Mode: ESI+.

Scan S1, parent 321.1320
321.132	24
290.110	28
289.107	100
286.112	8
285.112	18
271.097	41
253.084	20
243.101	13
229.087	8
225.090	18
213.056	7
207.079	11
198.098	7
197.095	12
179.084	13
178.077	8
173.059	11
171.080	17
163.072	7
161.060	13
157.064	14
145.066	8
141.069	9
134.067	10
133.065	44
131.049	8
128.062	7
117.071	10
C17H21O6+; most likely C17H20O6 as [M+H]+. No structure assigned. Estimated probability 0.92. Retention 171 s.
Fragment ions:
- m/z 131.049 C9H7O+
- m/z 133.065 C9H9O+
- m/z 141.069 C11H9+
- m/z 157.064 C11H9O+
- m/z 161.060 C10H9O2+
- m/z 171.080 C12H11O+
- m/z 173.059 C11H9O2+
- m/z 197.095 C14H13O+
- m/z 225.090 C15H13O2+ (C2H8O4 lost)
- m/z 229.087 C14H13O3+ (C3H8O3 lost)
- m/z 243.101 C15H15O3+ (C2H6O3 lost)
- m/z 271.097 C16H15O4+ (CH6O2 lost)
- m/z 285.112 C17H17O4+ (2 H2O lost)
- m/z 289.107 C16H17O5+ (CH4O lost)
- m/z 321.132 C17H21O6+ precursor

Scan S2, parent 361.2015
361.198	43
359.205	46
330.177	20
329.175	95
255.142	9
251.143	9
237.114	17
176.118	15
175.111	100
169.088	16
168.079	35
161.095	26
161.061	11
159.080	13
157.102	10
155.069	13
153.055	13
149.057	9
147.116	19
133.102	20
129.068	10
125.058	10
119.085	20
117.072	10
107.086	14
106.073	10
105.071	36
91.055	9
Ion formula C21H29O5+; adduct and structure open. Estimated probability 0.98. Retention 181 s.
Fragment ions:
- m/z 91.055 C7H7+
- m/z 105.071 C8H9+
- m/z 107.086 C8H11+
- m/z 119.085 C9H11+
- m/z 133.102 C10H13+
- m/z 147.116 C11H15+
- m/z 153.055 C8H9O3+
- m/z 155.069 C8H11O3+
- m/z 159.080 C11H11O+
- m/z 168.079 C9H12O3+•
- m/z 175.111 C12H15O+
- m/z 237.114 C13H17O4+
- m/z 251.143 C18H19O+
- m/z 329.175 C20H25O4+ (CH4O lost)
- m/z 361.198 C21H29O5+ precursor

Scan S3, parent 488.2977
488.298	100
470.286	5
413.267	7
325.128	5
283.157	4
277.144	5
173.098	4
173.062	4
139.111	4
Ion formula C26H43NNaO6+; adduct and structure open. Likely class: Steroids and steroid derivatives. Estimated probability 0.96. Retention 183 s.
Fragment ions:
- m/z 139.111 C9H15O+
- m/z 277.144 C16H21O4+
- m/z 413.267 C24H38NaO4+ (C2H5NO2 lost)
- m/z 470.286 C26H41NNaO5+ (H2O lost)
- m/z 488.298 C26H43NNaO6+ precursor
Possible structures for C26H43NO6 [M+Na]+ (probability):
- 27% glycocholic acid, CC(CCC(=O)NCC(=O)O)C1CCC2C3C(O)CC4CC(O)CCC4(C)C3CC(O)C12C
- 7% CC(CCC(=O)NCC(=O)O)C1CCC2C3CC(O)C4CC(O)CCC4(C)C3CC(O)C12C
- 4% glycohyocholic acid, CC(CCC(=O)NCC(=O)O)C1CCC2C3C(O)C(O)C4CC(O)CCC4(C)C3CCC12C
- 3% CC(CCC(=O)NCC(=O)O)C1CCC2C3(O)CCC4CC(O)CCC4(C)C3CC(O)C12C
- 59% something else

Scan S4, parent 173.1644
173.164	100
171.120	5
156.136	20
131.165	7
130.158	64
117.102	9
C9H21N2O+; most likely C9H20N2O as [M+H]+. No structure assigned. Likely class: Organic carbonic acids and derivatives. Estimated probability 0.98. Retention 184 s.
Fragment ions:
- m/z 117.102 C5H13N2O+ (C4H8 lost)
- m/z 130.158 C8H20N+ (HNCO lost)
- m/z 173.164 C9H21N2O+ precursor
Possible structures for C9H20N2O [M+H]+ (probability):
- 46% 1,1-dibutylurea, CCCCN(CCCC)C(N)=O
- 54% something else

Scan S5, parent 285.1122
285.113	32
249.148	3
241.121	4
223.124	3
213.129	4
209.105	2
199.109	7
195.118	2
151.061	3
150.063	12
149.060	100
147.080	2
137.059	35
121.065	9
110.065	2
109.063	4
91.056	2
Ion formula C17H17O4+; adduct and structure open. Estimated probability 1.00. Retention 189 s.
Fragment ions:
- m/z 121.065 C8H9O+
- m/z 137.059 C8H9O2+
- m/z 149.060 C9H9O2+
- m/z 241.121 C16H17O2+ (CO2 lost)
- m/z 285.113 C17H17O4+ precursor

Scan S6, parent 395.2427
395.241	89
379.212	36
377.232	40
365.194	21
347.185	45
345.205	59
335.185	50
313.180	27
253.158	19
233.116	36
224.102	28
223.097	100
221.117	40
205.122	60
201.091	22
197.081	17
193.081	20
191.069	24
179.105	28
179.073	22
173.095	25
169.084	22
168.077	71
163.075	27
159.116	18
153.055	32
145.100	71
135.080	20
Tentative composition C22H35O6+. Estimated probability 0.78. Retention 190 s.
Fragment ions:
- m/z 135.080 C9H11O+
- m/z 145.100 C11H13+
- m/z 153.055 C8H9O3+
- m/z 163.075 C10H11O2+
- m/z 168.077 C9H12O3+•
- m/z 173.095 C12H13O+
- m/z 191.069 C11H11O3+
- m/z 197.081 C10H13O4+
- m/z 201.091 C13H13O2+
- m/z 205.122 C13H17O2+
- m/z 221.117 C13H17O3+
- m/z 223.097 C12H15O4+
- m/z 233.116 C14H17O3+
- m/z 313.180 C20H25O3+ (C2H10O3 lost)
- m/z 335.185 C19H27O5+ (C3H8O lost)
- m/z 345.205 C21H29O4+ (CH6O2 lost)
- m/z 347.185 C20H27O5+ (C2H8O lost)
- m/z 365.194 C20H29O6+ (C2H6 lost)
- m/z 377.232 C22H33O5+ (H2O lost)
- m/z 379.212 C21H31O6+ (CH4 lost)
- m/z 395.241 C22H35O6+ precursor

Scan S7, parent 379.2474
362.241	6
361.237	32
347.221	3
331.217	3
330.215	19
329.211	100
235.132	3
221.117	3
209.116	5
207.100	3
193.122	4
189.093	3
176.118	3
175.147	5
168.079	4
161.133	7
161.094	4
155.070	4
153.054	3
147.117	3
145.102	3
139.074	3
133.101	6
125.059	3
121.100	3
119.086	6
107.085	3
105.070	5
Tentative composition C22H35O5+. Estimated probability 0.84. Retention 211 s.
Fragment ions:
- m/z 105.070 C8H9+
- m/z 119.086 C9H11+
- m/z 133.101 C10H13+
- m/z 161.133 C12H17+
- m/z 209.116 C12H17O3+
- m/z 329.211 C21H29O3+ (CH6O2 lost)
- m/z 361.237 C22H33O4+ (H2O lost)

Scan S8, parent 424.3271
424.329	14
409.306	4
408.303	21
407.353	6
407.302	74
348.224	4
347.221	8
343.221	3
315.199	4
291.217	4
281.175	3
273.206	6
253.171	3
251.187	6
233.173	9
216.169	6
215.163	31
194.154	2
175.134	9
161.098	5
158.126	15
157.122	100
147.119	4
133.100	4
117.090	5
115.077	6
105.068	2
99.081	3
C21H46NO7+; most likely C21H42O7 as [M+NH4]+. No structure assigned. Likely class: Organooxygen compounds. Estimated probability 0.92. Retention 212 s.
Fragment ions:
- m/z 117.090 C6H13O2+
- m/z 133.100 C10H13+
- m/z 157.122 C9H17O2+
- m/z 215.163 C12H23O3+
- m/z 251.187 C12H27O5+
- m/z 407.302 C21H43O7+ (NH3 lost)
- m/z 424.329 C21H46NO7+ precursor
Possible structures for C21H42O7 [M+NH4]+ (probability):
- 48% C=CCOCC(C)OCC(C)OCC(C)OCC(C)OCC(C)OCC(C)O
- 3% 1,5,9,13,17,21,25-heptaoxacyclooctacosane, C1COCCCOCCCOCCCOCCCOCCCOCCCOC1
- 49% something else

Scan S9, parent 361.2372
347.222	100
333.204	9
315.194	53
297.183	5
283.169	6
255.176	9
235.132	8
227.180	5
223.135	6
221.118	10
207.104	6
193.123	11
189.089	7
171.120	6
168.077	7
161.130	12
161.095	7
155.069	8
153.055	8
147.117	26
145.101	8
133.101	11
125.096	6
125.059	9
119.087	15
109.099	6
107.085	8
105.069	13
Ion formula C22H33O4+; adduct and structure open. Estimated probability 0.94. Retention 212 s.
Fragment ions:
- m/z 105.069 C8H9+
- m/z 107.085 C8H11+
- m/z 125.059 C7H9O2+
- m/z 125.096 C8H13O+
- m/z 133.101 C10H13+
- m/z 145.101 C11H13+
- m/z 147.117 C11H15+
- m/z 153.055 C8H9O3+
- m/z 155.069 C8H11O3+
- m/z 161.095 C11H13O+
- m/z 193.123 C12H17O2+
- m/z 221.118 C13H17O3+
- m/z 227.180 C17H23+
- m/z 235.132 C14H19O3+
- m/z 255.176 C18H23O+
- m/z 283.169 C19H23O2+ (C3H10O2 lost)
- m/z 315.194 C20H27O3+ (C2H6O lost)
- m/z 333.204 C20H29O4+ (C2H4 lost)
- m/z 347.222 C21H31O4+ (CH2 lost)

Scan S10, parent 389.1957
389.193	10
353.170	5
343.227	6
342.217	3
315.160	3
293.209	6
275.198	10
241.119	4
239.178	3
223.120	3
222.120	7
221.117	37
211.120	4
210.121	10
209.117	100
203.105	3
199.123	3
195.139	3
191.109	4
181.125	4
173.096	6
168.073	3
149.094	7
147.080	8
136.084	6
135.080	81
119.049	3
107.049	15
C22H29O6+; most likely C22H28O6 as [M+H]+. No structure assigned. Likely class: Benzene and substituted derivatives. Estimated probability 0.94. Retention 222 s.
Fragment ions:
- m/z 107.049 C7H7O+
- m/z 135.080 C9H11O+
- m/z 147.080 C10H11O+
- m/z 173.096 C12H13O+
- m/z 209.117 C12H17O3+
- m/z 221.117 C13H17O3+
- m/z 389.193 C22H29O6+ precursor

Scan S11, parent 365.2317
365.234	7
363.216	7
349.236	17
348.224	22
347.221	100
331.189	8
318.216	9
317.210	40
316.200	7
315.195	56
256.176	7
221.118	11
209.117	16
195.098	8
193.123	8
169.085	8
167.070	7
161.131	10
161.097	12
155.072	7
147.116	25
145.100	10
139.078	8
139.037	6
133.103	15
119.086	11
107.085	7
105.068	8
Tentative composition C21H33O5+. Estimated probability 0.85. Retention 223 s.
Fragment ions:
- m/z 107.085 C8H11+
- m/z 119.086 C9H11+
- m/z 147.116 C11H15+
- m/z 161.097 C11H13O+
- m/z 161.131 C12H17+
- m/z 167.070 C9H11O3+
- m/z 193.123 C12H17O2+
- m/z 209.117 C12H17O3+
- m/z 221.118 C13H17O3+
- m/z 315.195 C20H27O3+ (CH6O2 lost)
- m/z 317.210 C20H29O3+ (CH4O2 lost)
- m/z 331.189 C20H27O4+ (CH6O lost)
- m/z 347.221 C21H31O4+ (H2O lost)
- m/z 365.234 C21H33O5+ precursor

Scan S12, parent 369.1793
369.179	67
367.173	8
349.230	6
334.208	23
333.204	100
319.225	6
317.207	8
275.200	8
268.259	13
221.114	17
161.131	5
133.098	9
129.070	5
C18H31ClNaO4+; most likely C18H31ClO4 as [M+Na]+. No structure assigned. Estimated probability 0.95. Retention 230 s.
Fragment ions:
- m/z 129.070 C10H9+
- m/z 221.114 C11H18NaO3+
- m/z 317.207 C18H30NaO3+ (HClO lost)
- m/z 333.204 C18H30NaO4+ (HCl lost)

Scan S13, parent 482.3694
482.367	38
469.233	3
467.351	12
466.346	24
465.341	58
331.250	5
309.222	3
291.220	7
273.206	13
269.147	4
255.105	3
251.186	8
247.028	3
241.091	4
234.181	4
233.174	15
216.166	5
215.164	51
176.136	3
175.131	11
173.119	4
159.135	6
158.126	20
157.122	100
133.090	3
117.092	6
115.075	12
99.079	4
C24H52NO8+; most likely C24H48O8 as [M+NH4]+. No structure assigned. Estimated probability 0.97. Retention 232 s.
Fragment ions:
- m/z 115.075 C6H11O2+
- m/z 117.092 C6H13O2+
- m/z 157.122 C9H17O2+
- m/z 215.164 C12H23O3+
- m/z 233.174 C12H25O4+
- m/z 241.091 C8H17O8+
- m/z 251.186 C12H27O5+
- m/z 465.341 C24H49O8+ (NH3 lost)
- m/z 482.367 C24H52NO8+ precursor
Possible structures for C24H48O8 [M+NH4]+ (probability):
- 10% CCC(C)(C)C(=O)OCCCOCCCOCCCOCCCOCCCOCCCO
- 9% C=CCOCC(C)OCC(C)OCC(C)OCC(C)OCC(C)OCC(C)OCC(C)O (in silico)
- 81% something else

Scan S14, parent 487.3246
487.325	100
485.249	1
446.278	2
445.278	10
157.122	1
C24H48NaO8+; most likely C24H48O8 as [M+Na]+. No structure assigned. This ion alone may not settle the call. Estimated probability 0.91. Retention 233 s.
Fragment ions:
- m/z 157.122 C9H17O2+
- m/z 445.278 C21H42NaO8+ (C3H6 lost)
- m/z 487.325 C24H48NaO8+ precursor

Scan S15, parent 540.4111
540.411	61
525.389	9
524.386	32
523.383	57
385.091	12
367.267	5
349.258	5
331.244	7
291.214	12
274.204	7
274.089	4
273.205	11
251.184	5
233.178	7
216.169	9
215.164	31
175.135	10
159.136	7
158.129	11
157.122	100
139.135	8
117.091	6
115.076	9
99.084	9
C27H58NO9+; most likely C27H54O9 as [M+NH4]+. No structure assigned. Estimated probability 0.94. Retention 257 s.
Fragment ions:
- m/z 115.076 C6H11O2+
- m/z 117.091 C6H13O2+
- m/z 157.122 C9H17O2+
- m/z 215.164 C12H23O3+
- m/z 251.184 C12H27O5+
- m/z 273.205 C15H29O4+
- m/z 349.258 C18H37O6+
- m/z 367.267 C18H39O7+
- m/z 523.383 C27H55O9+ (NH3 lost)
- m/z 540.411 C27H58NO9+ precursor
Possible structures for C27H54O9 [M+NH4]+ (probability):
- 14% C=CCOCC(C)OCC(C)OCC(C)OCC(C)OCC(C)OCC(C)OCC(C)OCC(C)O (in silico)
- 8% CCC(C)(C)C(=O)OCCCOCCCOCCCOCCCOCCCOCCCOCCCO
- 6% C=CCOC(C)COC(C)COC(C)COC(C)COC(C)COC(C)COC(C)COC(C)CO (in silico)
- 72% something else

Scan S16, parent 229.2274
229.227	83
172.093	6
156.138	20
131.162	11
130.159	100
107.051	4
C13H29N2O+; most likely C13H28N2O as [M+H]+. No structure assigned. Estimated probability 1.00. Retention 258 s.
Fragment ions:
- m/z 130.159 C8H20N+ (C5H9NO lost)
- m/z 156.138 C9H18NO+ (C4H11N lost)
- m/z 229.227 C13H29N2O+ precursor
Possible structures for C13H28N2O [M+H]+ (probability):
- 14% 1,1,3-tributylurea, CCCCNC(=O)N(CCCC)CCCC
- 86% something else

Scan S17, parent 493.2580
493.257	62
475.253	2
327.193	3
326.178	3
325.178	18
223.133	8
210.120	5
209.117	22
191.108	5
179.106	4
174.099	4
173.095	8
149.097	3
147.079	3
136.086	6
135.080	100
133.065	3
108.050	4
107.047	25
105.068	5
C30H37O6+; most likely C30H36O6 as [M+H]+. No structure assigned. Likely class: Benzene and substituted derivatives. Estimated probability 0.90. Retention 275 s.
Fragment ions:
- m/z 135.080 C9H11O+
- m/z 173.095 C12H13O+
- m/z 179.106 C11H15O2+
- m/z 191.108 C12H15O2+
- m/z 209.117 C12H17O3+
- m/z 223.133 C13H19O3+
- m/z 325.178 C21H25O3+
- m/z 493.257 C30H37O6+ precursor
Possible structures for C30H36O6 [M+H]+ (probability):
- 18% C=C(C)c1ccc(OCC(O)COc2ccc(C(C)(C)c3ccc(OCC(O)CO)cc3)cc2)cc1 (in silico)
- 82% something else

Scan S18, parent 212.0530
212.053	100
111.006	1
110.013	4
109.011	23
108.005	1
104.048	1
Ion formula C13H10NS+; adduct and structure open. Likely class: Benzothiazoles. Estimated probability 1.00. Retention 292 s.
Fragment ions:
- m/z 109.011 C6H5S+
- m/z 212.053 C13H10NS+ precursor

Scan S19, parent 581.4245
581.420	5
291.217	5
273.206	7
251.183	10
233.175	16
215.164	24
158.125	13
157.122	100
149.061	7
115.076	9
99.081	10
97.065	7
Ion formula C30H61O10+; adduct and structure open. Likely class: Organooxygen compounds. Estimated probability 1.00. Retention 294 s.
Fragment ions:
- m/z 97.065 C6H9O+
- m/z 99.081 C6H11O+
- m/z 115.076 C6H11O2+
- m/z 149.061 C9H9O2+
- m/z 157.122 C9H17O2+
- m/z 215.164 C12H23O3+
- m/z 233.175 C12H25O4+
- m/z 251.183 C12H27O5+
- m/z 273.206 C15H29O4+
- m/z 291.217 C15H31O5+
- m/z 581.420 C30H61O10+ precursor

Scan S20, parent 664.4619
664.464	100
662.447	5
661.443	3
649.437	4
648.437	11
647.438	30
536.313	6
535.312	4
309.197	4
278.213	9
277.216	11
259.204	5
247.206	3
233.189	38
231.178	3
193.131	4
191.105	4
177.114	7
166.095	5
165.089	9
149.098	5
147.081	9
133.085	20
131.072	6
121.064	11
Ion formula C34H66NO11+; adduct and structure open. Likely class: Benzene and substituted derivatives. Estimated probability 0.99. Retention 324 s.
Fragment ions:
- m/z 121.064 C8H9O+
- m/z 133.085 C6H13O3+
- m/z 147.081 C10H11O+
- m/z 177.114 C11H15NO+•
- m/z 191.105 C12H15O2+
- m/z 233.189 C16H25O+
- m/z 247.206 C17H27O+
- m/z 259.204 C18H27O+
- m/z 277.216 C18H29O2+
- m/z 278.213 C17H28NO2+
- m/z 535.312 C26H47O11+
- m/z 647.438 C34H63O11+ (NH3 lost)
- m/z 664.464 C34H66NO11+ precursor

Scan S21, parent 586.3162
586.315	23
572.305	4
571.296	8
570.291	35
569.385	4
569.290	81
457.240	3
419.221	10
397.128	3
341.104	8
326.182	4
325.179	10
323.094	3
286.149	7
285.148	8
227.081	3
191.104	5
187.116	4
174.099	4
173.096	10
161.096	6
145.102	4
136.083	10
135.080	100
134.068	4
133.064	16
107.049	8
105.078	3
C36H44NO6+; most likely C36H40O6 as [M+NH4]+. No structure assigned. Likely class: Benzene and substituted derivatives. Estimated probability 0.96. Retention 362 s.
Fragment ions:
- m/z 107.049 C7H7O+
- m/z 133.064 C9H9O+
- m/z 135.080 C9H11O+
- m/z 161.096 C11H13O+
- m/z 173.096 C12H13O+
- m/z 285.148 C18H21O3+
- m/z 325.179 C21H25O3+
- m/z 419.221 C27H31O4+
- m/z 569.290 C36H41O6+ (NH3 lost)
- m/z 586.315 C36H44NO6+ precursor
Possible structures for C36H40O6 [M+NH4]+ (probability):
- 34% CC(C)(c1ccc(O)cc1)c1ccc(OCC(O)COc2ccc(C(C)(C)c3ccc(OCC4CO4)cc3)cc2)cc1
- 24% CC1(C)c2ccc(cc2)OCC(O)COc2ccc(cc2)C(C)(C)c2ccc(cc2)OCC(O)COc2ccc1cc2
- 42% something else

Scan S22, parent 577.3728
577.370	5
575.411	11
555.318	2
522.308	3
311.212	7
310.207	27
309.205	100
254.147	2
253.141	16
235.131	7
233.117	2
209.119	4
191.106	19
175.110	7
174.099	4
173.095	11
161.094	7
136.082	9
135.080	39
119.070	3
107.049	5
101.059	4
Ion formula C33H53O8+; adduct and structure open. This ion alone may not settle the call. Estimated probability 0.94. Retention 387 s.
Fragment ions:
- m/z 107.049 C7H7O+
- m/z 135.080 C9H11O+
- m/z 191.106 C12H15O2+
- m/z 309.205 C18H29O4+
- m/z 577.370 C33H53O8+ precursor

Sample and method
Organism: Cyanobacteria
Acquired on: maXis
Study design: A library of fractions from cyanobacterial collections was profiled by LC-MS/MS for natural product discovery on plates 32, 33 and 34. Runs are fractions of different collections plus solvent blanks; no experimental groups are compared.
Study: Cyanobacteria Plate 32 33 34
